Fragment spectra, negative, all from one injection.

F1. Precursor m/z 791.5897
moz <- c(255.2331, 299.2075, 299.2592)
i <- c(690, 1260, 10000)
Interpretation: Not annotated. Energy setting: 27.5.

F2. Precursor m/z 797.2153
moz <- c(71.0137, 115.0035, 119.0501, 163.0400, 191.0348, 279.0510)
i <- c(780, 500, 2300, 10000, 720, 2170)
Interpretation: No confident match or formula. Energy setting: 27.5.

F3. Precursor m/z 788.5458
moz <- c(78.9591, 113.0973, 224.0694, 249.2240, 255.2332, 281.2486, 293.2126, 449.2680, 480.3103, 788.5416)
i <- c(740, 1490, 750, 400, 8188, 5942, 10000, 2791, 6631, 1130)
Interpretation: Not annotated. Energy setting: 27.5.

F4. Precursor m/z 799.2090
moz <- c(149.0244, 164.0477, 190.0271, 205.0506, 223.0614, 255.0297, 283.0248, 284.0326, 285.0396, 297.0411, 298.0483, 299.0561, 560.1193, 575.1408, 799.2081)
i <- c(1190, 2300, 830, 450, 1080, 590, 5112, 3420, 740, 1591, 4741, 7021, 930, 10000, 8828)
assignment <- c("C8H5O3-", "C9H8O3-•", NA, "C11H9O4-", "C11H11O5-", NA, NA, "C15H8O6-•", "C15H9O6-", "C16H9O6-", "C16H10O6-•", "C16H11O6-", NA, "C27H27O14-", "C38H39O19- (precursor)")
Interpretation: Ion C38H39O19-, likely [M-H]- of C38H40O19; structure open. Energy setting: 27.5.
Structure candidates for C38H40O19 [M-H]-, most likely first: COc1cc(-c2cc(=O)c3c(O)cc(OC4OC(CO)C(O)C(O)C4OC4OCC(O)(COC(=O)C=Cc5cc(OC)c(O)c(OC)c5)C4O)cc3o2)ccc1O (in silico) 0.20; 2''-O-(4-sinapoylarabinosyl)isoscoparin, COc1cc(-c2cc(=O)c3c(O)c(C4OC(CO)C(O)C(O)C4OC4OCC(OC(=O)C=Cc5cc(OC)c(O)c(OC)c5)C(O)C4O)c(O)cc3o2)ccc1O 0.04; none of these 0.76

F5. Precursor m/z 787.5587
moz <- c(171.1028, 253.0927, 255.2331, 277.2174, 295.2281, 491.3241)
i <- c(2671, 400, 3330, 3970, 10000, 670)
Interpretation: No annotation. Energy setting: 27.5.

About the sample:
Study organism: Oryza sativa
Acquired on: Q Exactive
Project: Reference metabolome of Oryza sativa, several tissues, redundant spectra removed
